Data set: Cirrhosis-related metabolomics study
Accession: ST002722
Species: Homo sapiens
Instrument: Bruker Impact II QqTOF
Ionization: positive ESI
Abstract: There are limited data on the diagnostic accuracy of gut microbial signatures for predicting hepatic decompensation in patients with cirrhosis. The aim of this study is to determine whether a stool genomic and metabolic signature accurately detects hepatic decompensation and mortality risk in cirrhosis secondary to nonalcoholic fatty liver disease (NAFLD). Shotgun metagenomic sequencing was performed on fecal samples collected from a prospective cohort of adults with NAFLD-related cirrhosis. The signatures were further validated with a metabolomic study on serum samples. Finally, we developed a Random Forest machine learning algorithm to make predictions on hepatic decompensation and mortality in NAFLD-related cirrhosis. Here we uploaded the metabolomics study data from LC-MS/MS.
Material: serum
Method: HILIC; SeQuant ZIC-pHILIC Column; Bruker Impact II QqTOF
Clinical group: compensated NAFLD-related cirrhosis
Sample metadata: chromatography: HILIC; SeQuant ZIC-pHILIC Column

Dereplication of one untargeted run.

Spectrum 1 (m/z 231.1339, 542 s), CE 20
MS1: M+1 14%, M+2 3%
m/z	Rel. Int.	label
70.065	27	C4H8N+ (C6H11NO4 lost)
71.069	1
116.071	100	C5H10NO2+ (C5H9NO2 lost)
117.074	6
ID: Ion formula C10H19N2O4+; adduct and structure open. Class: Carboxylic acids and derivatives.

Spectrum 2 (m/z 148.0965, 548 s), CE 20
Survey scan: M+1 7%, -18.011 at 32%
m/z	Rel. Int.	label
74.023	100	C2H4NO2+ (C4H10O lost)
79.054	6
87.026	5
102.055	8	C4H8NO2+ (C2H6O lost)
103.054	15
104.053	23
107.049	6
133.031	12
ID: Ion formula C6H14NO3+; adduct and structure open.

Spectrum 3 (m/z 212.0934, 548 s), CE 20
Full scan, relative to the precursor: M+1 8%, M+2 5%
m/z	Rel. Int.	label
72.080	20	C4H10N+ (C3H8O4S lost)
86.097	2	C5H12N+ (C2H6O4S lost)
88.076	5	C4H10NO+ (C3H8O3S lost)
90.091	21	C4H12NO+ (C3H6O3S lost)
123.011	23	C3H7O3S+ (C4H11NO lost)
168.068	9	C5H14NO3S+ (C2H4O lost)
212.094	100	C7H18NO4S+ (precursor)
ID: Ion formula C7H18NO4S+; adduct and structure open.
Possible structures for C7H17NO4S [M+H]+ (probability): 30% C[N+](C)(CCO)CCCS(=O)(=O)[O-]; 70% not listed

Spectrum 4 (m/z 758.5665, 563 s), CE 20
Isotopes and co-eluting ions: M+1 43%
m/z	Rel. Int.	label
132.102	5	C6H14NO2+
184.073	92	C5H15NO4P+
185.076	7
758.571	100	C42H81NO8P+ (precursor)
ID: Ion C42H81NO8P+, likely [M+H]+ of C42H80NO8P; structure open.

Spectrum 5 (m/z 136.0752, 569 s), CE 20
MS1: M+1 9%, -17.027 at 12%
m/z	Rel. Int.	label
65.038	8	C5H5+ (C3H5NO lost)
74.025	2
79.054	2
86.097	2
91.054	100	C7H7+ (CH3NO lost)
92.058	6
94.041	3
107.049	18	C7H7O+ (CH3N lost)
109.064	2
118.066	3
119.049	19	C8H7O+ (NH3 lost)
120.053	3
136.076	23	C8H10NO+ (precursor)
ID: Ion formula C8H10NO+; adduct and structure open. May be an in-source fragment.

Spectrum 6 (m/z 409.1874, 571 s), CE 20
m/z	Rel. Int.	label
132.081	2
144.080	1
146.060	5	C9H8NO+
159.091	3
188.070	100	C11H10NO2+
189.074	12
205.097	86	C11H13N2O2+
206.100	10
ID: Ion formula C22H25N4O4+; adduct and structure open. Class: Indoles and derivatives.

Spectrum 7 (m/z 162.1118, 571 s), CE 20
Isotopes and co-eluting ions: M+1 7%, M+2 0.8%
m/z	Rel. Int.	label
85.028	17	C4H5O2+ (C3H11NO lost)
86.032	1
91.054	1
95.049	3	C6H7O+ (CH9NO2 lost)
102.091	16	C5H12NO+ (C2H4O2 lost)
103.039	40	C4H7O3+ (C3H9N lost)
103.095	1
104.043	2
105.044	1
119.049	2
123.044	4
147.045	1
162.112	100	C7H16NO3+ (precursor)
ID: Ion formula C7H16NO3+; adduct and structure open.

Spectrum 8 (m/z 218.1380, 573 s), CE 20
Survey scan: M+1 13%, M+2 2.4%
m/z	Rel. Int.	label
72.080	7	C4H10N+ (C6H10O4 lost)
76.076	10	C3H10NO+ (C7H10O3 lost)
84.081	16	C5H10N+ (C5H10O4 lost)
85.028	100	C4H5O2+ (C6H15NO2 lost)
106.087	10	C4H12NO2+ (C6H8O2 lost)
114.067	10
143.117	8
159.065	8	C7H11O4+ (C3H9N lost)
162.111	6	C7H16NO3+ (C3H4O lost)
193.998	12
195.996	7
203.994	8
218.138	23	C10H20NO4+ (precursor)
ID: Ion formula C10H20NO4+; adduct and structure open. Class: Fatty Acyls.

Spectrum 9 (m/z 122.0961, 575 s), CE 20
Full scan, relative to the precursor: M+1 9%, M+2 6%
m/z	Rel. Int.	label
65.038	1	C5H5+ (C3H7N lost)
77.039	1	C6H5+ (C2H7N lost)
79.054	10	C6H7+ (C2H5N lost)
81.069	4	C6H9+ (C2H3N lost)
83.060	1
94.065	1	C6H8N+ (C2H4 lost)
95.049	2
105.044	3
106.065	5	C7H8N+ (CH4 lost)
107.072	7
108.077	1
120.081	2
122.096	100	C8H12N+ (precursor)
ID: Ion formula C8H12N+; adduct and structure open.

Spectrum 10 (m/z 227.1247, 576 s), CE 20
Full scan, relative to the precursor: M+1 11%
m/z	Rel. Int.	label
70.065	2
86.071	1
114.066	100	C4H8N3O+ (C4H7N3O lost)
115.070	5
142.087	2
ID: Ion formula C8H15N6O2+; adduct and structure open.

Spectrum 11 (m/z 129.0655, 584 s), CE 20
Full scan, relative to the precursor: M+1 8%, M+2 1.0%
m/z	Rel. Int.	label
66.034	3
68.049	6	C4H6N+ (CH3NO2 lost)
83.060	100	C4H7N2+ (CH2O2 lost)
84.065	7
86.060	10	C4H8NO+ (HNCO lost)
86.096	1
87.055	1
90.055	15	C3H8NO2+ (C2HN lost)
129.066	18	C5H9N2O2+ (precursor)
ID: Ion C5H9N2O2+, likely [M+H]+ of C5H8N2O2; structure open.
Possible structures for C5H8N2O2 [M+H]+ (probability): 21% 2-Amino-4-cyanobutanoic acid, N#CCCC(N)C(=O)O; 7% 1,4,5,6-tetrahydropyridazine-6-carboxylic acid, O=C(O)C1CCC=NN1; 5% 3-methyl-4,5-dihydro-1H-pyrazole-5-carboxylic acid, CC1=NNC(C(=O)O)C1; 67% not listed

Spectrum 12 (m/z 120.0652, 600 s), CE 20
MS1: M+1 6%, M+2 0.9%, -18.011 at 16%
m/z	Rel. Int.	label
74.060	100	C3H8NO+ (CH2O2 lost)
75.063	3
84.044	6	C4H6NO+ (2 H2O lost)
102.055	15	C4H8NO2+ (H2O lost)
103.056	1
118.089	1
120.066	6	C4H10NO3+ (precursor)
ID: Ion formula C4H10NO3+; adduct and structure open. Class: Carboxylic acids and derivatives. May be an in-source fragment.

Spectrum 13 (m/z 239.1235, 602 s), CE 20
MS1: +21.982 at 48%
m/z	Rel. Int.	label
74.060	43	C3H8NO+ (C5H11NO5 lost)
84.044	4
102.055	19	C4H8NO2+ (C4H11NO4 lost)
120.065	100	C4H10NO3+ (C4H9NO3 lost)
121.069	5
ID: Ion formula C8H19N2O6+; adduct and structure open. Class: Carboxylic acids and derivatives.

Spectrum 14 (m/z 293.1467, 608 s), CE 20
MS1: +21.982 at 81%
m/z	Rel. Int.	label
84.044	18	C4H6NO+
101.071	6	C4H9N2O+ (C6H12N2O5 lost)
130.050	61	C5H8NO3+ (C5H13N3O3 lost)
131.053	3
147.076	100	C5H11N2O3+ (C5H10N2O3 lost)
148.080	6
230.137	2
276.144	4
ID: Ion formula C10H21N4O6+; adduct and structure open.

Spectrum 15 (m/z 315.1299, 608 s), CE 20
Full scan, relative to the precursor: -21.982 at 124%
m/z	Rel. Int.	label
95.060	15	C5H7N2+
147.075	16	C5H11N2O3+ (C5H9N2NaO3 lost)
151.047	28
152.032	18
168.077	90
169.058	100
ID: Ion formula C10H20N4NaO6+; adduct and structure open.

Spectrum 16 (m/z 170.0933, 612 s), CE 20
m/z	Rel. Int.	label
83.061	16	C4H7N2+ (C3H5NO2 lost)
95.061	76	C5H7N2+ (C2H5NO2 lost)
96.066	21
109.076	17	C6H9N2+ (CH3NO2 lost)
124.087	100	C6H10N3+ (CH2O2 lost)
168.077	13
170.092	14	C7H12N3O2+ (precursor)
ID: Ion C7H12N3O2+, likely [M+H]+ of C7H11N3O2; structure open. Class: Carboxylic acids and derivatives.

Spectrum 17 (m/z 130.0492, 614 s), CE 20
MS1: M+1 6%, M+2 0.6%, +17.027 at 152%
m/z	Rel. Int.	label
83.060	1
84.044	100	C4H6NO+ (CH2O2 lost)
85.029	3
85.047	5
86.096	1
102.055	1
130.050	12	C5H8NO3+ (precursor)
ID: Ion formula C5H8NO3+; adduct and structure open. This ion alone may not settle the call.

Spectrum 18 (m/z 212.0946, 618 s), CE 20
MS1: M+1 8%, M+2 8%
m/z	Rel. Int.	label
72.080	21	C4H10N+ (C3H8O4S lost)
76.039	14	C2H6NO2+ (C5H12O2S lost)
88.076	6	C4H10NO+ (C3H8O3S lost)
90.091	17	C4H12NO+ (C3H6O3S lost)
123.012	19	C3H7O3S+ (C4H11NO lost)
168.069	8	C5H14NO3S+ (C2H4O lost)
212.095	100	C7H18NO4S+ (precursor)
ID: Ion formula C7H18NO4S+; adduct and structure open. Class: Organic sulfonic acids and derivatives.
Possible structures for C7H17NO4S [M+H]+ (probability): 30% C[N+](C)(CCO)CCCS(=O)(=O)[O-]; 70% not listed

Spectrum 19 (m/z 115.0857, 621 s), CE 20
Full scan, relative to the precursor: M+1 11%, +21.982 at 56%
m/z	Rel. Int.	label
70.065	100	C4H8N+ (CH3NO lost)
72.055	13
72.081	10	C4H10N+ (HNCO lost)
76.039	14
113.107	9
ID: Ion formula C5H11N2O+; adduct and structure open. May be an in-source fragment.

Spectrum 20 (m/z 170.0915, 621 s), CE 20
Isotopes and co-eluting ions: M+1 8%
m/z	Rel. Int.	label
81.045	5	C4H5N2+ (C3H7NO2 lost)
83.060	10	C4H7N2+ (C3H5NO2 lost)
95.060	100	C5H7N2+ (C2H5NO2 lost)
96.067	14
97.076	8	C5H9N2+ (C2H3NO2 lost)
98.021	3
109.076	14	C6H9N2+ (CH3NO2 lost)
124.087	66	C6H10N3+ (CH2O2 lost)
125.091	6
168.077	17
170.091	11	C7H12N3O2+ (precursor)
ID: Ion C7H12N3O2+, likely [M+H]+ of C7H11N3O2; structure open. Class: Carboxylic acids and derivatives.

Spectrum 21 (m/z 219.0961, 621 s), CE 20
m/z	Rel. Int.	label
84.044	100	C4H6NO+ (C4H9NO4 lost)
85.028	26	C4H5O2+ (C4H10N2O3 lost)
90.055	59	C3H8NO2+ (C5H7NO3 lost)
93.070	16	C7H9+ (CH6N2O5 lost)
107.049	11	C7H7O+ (CH8N2O4 lost)
121.064	26
130.050	27	C5H8NO3+ (C3H7NO2 lost)
139.074	22
156.063	24	C7H10NO3+ (CH5NO2 lost)
167.071	17
185.080	10
202.070	10	C8H12NO5+ (NH3 lost)
ID: Ion C8H15N2O5+, likely [M+H]+ of C8H14N2O5; structure open.
Possible structures for C8H14N2O5 [M+H]+ (probability): 32% CC(NC(=O)CCC(N)C(=O)O)C(=O)O; 68% not listed

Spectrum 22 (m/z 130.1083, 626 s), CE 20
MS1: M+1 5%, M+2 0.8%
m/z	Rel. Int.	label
68.024	9
70.065	3
71.060	100	C3H7N2+ (CH5N3 lost)
72.064	3
74.024	11
84.044	10
85.051	26
86.097	2
87.055	2
88.087	21	C3H10N3+ (CH2N2 lost)
96.055	1
113.082	12	C4H9N4+ (NH3 lost)
114.085	1
130.109	38	C4H12N5+ (precursor)
ID: Ion C4H12N5+, likely [M+H]+ of C4H11N5; structure open. Class: Organonitrogen compounds.
